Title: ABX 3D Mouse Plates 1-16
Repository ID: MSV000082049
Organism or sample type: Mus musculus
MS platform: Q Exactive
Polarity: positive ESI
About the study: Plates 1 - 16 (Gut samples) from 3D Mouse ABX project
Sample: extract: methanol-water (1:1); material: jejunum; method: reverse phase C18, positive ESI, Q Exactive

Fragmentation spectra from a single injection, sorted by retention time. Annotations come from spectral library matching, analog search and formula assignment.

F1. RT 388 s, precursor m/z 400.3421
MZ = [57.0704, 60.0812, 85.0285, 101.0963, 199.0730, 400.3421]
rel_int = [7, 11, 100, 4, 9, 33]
Composition C23H46NO4+; not identified further.
Assigned peaks: 400.3421 precursor | 85.0285 C4H5O2+ | 60.0812 C3H10N+ | 57.0704 C4H9+

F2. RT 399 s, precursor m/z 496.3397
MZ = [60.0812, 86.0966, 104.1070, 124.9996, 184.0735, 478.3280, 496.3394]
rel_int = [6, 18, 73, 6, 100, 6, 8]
LPC 16:0, C24H50NO7P, [M+H]+; lysophosphatidylcholine by its class-specific fragments.
Assigned peaks: 496.3394 precursor | 478.3280 C24H49NO6P+ (loss of H2O) | 184.0735 C5H15NO4P+ | 124.9996 C2H6O4P+ | 104.1070 C5H14NO+ | 86.0966 C5H12N+ | 60.0812 C3H10N+

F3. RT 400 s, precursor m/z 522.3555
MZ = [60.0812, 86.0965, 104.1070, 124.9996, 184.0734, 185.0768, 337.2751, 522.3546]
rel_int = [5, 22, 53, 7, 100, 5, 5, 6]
Lipid: LPC 18:1 (C26H52NO7P, [M+H]+).
Assigned peaks: 522.3546 precursor | 337.2751 C21H37O3+ | 184.0734 C5H15NO4P+ | 124.9996 C2H6O4P+ | 104.1070 C5H14NO+ | 86.0965 C5H12N+ | 60.0812 C3H10N+

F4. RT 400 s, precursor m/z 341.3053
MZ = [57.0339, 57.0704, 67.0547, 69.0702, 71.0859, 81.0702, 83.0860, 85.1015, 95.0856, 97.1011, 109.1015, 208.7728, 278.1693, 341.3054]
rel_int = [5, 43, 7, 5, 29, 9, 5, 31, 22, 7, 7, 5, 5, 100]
Composition C21H41O3+; not identified further. Likely class: Glycerolipids.
Assigned peaks: 341.3054 precursor | 109.1015 C8H13+ | 97.1011 C7H13+ | 95.0856 C7H11+ | 85.1015 C6H13+ | 83.0860 C6H11+ | 81.0702 C6H9+ | 71.0859 C5H11+ | 69.0702 C5H9+ | 67.0547 C5H7+ | 57.0704 C4H9+ | 57.0339 C3H5O+

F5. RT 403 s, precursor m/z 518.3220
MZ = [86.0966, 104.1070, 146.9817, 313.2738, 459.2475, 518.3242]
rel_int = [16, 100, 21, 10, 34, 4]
C24H50NO7P, seen as [M+Na]+: LPC 16:0.
Assigned peaks: 518.3242 precursor | 459.2475 C21H41NaO7P+ (loss of C3H9N) | 313.2738 C19H37O3+ | 146.9817 C2H5NaO4P+ | 104.1070 C5H14NO+ | 86.0966 C5H12N+

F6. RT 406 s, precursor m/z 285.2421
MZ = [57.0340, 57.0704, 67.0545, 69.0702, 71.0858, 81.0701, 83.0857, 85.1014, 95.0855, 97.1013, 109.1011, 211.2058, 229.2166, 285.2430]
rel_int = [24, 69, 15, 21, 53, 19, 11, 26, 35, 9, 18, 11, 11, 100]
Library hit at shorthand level: MG 14:0 | C17H34O4 | [M+H-H2O]+.
Assigned peaks: 285.2430 precursor | 229.2166 C14H29O2+ (loss of C3H4O) | 211.2058 C14H27O+ (loss of C3H6O2) | 109.1011 C8H13+ | 97.1013 C7H13+ | 95.0855 C7H11+ | 85.1014 C6H13+ | 83.0857 C6H11+ | 81.0701 C6H9+ | 71.0858 C5H11+ | 69.0702 C5H9+ | 67.0545 C5H7+ | 57.0704 C4H9+ | 57.0340 C3H5O+

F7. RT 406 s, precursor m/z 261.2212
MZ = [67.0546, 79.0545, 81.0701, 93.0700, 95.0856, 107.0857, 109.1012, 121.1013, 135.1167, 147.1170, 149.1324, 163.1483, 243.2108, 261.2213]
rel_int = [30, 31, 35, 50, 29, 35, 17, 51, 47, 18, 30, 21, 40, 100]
Composition C18H29O+; not identified further.
Assigned peaks: 261.2213 precursor | 243.2108 C18H27+ (loss of H2O) | 163.1483 C12H19+ (loss of C6H10O) | 149.1324 C11H17+ | 147.1170 C11H15+ | 135.1167 C10H15+ | 121.1013 C9H13+ | 109.1012 C8H13+ | 107.0857 C8H11+ | 95.0856 C7H11+ | 93.0700 C7H9+ | 81.0701 C6H9+ | 79.0545 C6H7+ | 67.0546 C5H7+

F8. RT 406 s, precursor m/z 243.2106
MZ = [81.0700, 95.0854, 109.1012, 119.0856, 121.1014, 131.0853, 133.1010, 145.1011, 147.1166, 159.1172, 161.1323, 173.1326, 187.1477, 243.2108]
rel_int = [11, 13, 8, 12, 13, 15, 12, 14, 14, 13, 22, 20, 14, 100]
Composition C18H27+; not identified further.
Assigned peaks: 243.2108 precursor | 187.1477 C14H19+ (loss of C4H8) | 173.1326 C13H17+ (loss of C5H10) | 161.1323 C12H17+ (loss of C6H10) | 159.1172 C12H15+ (loss of C6H12) | 147.1166 C11H15+ (loss of C7H12) | 145.1011 C11H13+ (loss of C7H14) | 133.1010 C10H13+ | 131.0853 C10H11+ | 121.1014 C9H13+ | 119.0856 C9H11+ | 109.1012 C8H13+ | 95.0854 C7H11+ | 81.0700 C6H9+
